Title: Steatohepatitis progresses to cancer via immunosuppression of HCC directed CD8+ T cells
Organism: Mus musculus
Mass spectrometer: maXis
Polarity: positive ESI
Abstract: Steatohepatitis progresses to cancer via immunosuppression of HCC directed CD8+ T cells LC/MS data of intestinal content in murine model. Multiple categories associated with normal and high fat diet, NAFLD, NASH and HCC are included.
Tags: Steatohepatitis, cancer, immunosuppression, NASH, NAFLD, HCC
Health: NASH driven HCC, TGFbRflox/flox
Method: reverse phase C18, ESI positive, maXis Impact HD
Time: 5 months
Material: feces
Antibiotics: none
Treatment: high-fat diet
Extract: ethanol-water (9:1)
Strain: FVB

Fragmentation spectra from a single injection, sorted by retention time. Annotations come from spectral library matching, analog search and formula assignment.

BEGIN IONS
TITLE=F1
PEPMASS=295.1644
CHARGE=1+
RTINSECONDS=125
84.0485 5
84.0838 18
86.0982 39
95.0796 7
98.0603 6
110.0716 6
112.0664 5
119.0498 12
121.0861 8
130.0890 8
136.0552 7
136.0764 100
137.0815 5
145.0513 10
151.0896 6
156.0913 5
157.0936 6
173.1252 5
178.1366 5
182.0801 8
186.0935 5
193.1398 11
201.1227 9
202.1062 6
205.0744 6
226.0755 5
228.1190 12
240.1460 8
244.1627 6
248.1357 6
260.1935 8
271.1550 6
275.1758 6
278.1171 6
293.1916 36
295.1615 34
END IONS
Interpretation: Ion C15H23N2O4+, likely [M+H]+ of C15H22N2O4; structure open. Class: Carboxylic acids and derivatives. Estimated probability 0.98.
Peak formulas, by exact mass: m/z 98.0603 C5H8NO+ | m/z 119.0498 C8H7O+ | m/z 121.0861 C5H13O3+ | m/z 136.0764 C8H10NO+ | m/z 145.0513 C9H7NO+• | m/z 182.0801 C9H12NO3+ | m/z 201.1227 C9H17N2O3+ loss of C6H6O | m/z 202.1062 C9H16NO4+ loss of C6H7N

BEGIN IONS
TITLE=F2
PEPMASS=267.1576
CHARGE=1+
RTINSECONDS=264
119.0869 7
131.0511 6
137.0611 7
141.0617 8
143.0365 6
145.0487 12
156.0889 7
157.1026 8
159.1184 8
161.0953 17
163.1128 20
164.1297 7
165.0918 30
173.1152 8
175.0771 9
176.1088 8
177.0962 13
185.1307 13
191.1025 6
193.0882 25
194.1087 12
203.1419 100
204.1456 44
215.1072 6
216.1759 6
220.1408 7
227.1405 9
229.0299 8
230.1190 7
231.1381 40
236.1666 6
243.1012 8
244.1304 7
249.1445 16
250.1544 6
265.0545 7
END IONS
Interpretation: The ion is C15H23O4+. Estimated probability 0.96.
Peak formulas, by exact mass: m/z 145.0487 C6H9O4+ | m/z 161.0953 C11H13O+ | m/z 163.1128 C11H15O+ | m/z 165.0918 C10H13O2+ | m/z 194.1087 C15H14+• | m/z 203.1419 C14H19O+ loss of CH2O2 + H2O | m/z 215.1072 C14H15O2+ loss of CH8O2 | m/z 231.1381 C15H19O2+ loss of 2 H2O

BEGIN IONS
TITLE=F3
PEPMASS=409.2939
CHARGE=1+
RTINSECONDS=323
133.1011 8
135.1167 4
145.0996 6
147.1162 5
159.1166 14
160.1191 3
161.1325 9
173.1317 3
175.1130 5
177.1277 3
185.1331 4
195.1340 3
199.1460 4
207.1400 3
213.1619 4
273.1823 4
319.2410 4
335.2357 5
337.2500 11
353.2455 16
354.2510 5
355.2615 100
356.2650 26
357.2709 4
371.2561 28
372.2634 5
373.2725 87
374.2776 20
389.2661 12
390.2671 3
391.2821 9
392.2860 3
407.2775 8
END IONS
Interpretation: Level 3: C24H40O5 | [M+H]+ | Muricholic acid or isomer | CC(CCC(=O)O)C1CCC2C3C(O)C(O)C4CC(O)CCC4(C)C3CCC12C Could also be cholic acid (CC(CCC(=O)O)C1CCC2C3C(O)CC4CC(O)CCC4(C)C3CC(O)C12C).
Peak formulas, by exact mass: m/z 147.1162 C11H15+ | m/z 159.1166 C12H15+ | m/z 161.1325 C12H17+ | m/z 173.1317 C13H17+ | m/z 319.2410 C24H31+ loss of H10O5 | m/z 337.2500 C24H33O+ loss of H8O4 | m/z 355.2615 C24H35O2+ loss of 3 H2O | m/z 373.2725 C24H37O3+ loss of 2 H2O | m/z 391.2821 C24H39O4+ loss of H2O

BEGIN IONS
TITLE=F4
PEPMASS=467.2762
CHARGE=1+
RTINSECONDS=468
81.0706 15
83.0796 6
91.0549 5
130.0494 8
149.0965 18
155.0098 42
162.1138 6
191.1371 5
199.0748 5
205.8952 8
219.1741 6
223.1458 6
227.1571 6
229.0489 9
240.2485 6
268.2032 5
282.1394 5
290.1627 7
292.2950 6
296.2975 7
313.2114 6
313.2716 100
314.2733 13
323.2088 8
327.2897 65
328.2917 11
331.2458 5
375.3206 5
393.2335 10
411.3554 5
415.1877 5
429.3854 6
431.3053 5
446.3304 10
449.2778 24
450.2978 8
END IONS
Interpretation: The ion is C22H44O8P+. Estimated probability 0.91.
Peak formulas, by exact mass: m/z 81.0706 C6H9+ | m/z 91.0549 C7H7+ | m/z 149.0965 C10H13O+ | m/z 155.0098 C3H8O5P+ | m/z 199.0748 C13H11O2+ | m/z 219.1741 C15H23O+ | m/z 223.1458 C10H24O3P+ | m/z 313.2114 C14H34O5P+ | m/z 313.2716 C19H37O3+ | m/z 327.2897 C20H39O3+ | m/z 331.2458 C18H35O5+

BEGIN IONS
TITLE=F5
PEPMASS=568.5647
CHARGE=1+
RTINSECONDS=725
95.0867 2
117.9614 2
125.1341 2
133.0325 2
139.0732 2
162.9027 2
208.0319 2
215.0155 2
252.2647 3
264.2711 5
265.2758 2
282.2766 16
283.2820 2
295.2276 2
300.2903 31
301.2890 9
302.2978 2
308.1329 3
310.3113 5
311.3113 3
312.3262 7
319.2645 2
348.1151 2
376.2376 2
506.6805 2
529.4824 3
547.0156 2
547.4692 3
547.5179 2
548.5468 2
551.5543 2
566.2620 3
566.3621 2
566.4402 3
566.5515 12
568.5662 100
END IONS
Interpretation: The ion is C36H74NO3+. Estimated probability 0.98.
Peak formulas, by exact mass: m/z 95.0867 C7H11+ | m/z 300.2903 C18H38NO2+ | m/z 301.2890 C22H37+ | m/z 310.3113 C20H40NO+ | m/z 312.3262 C20H42NO+ | m/z 568.5662 precursor
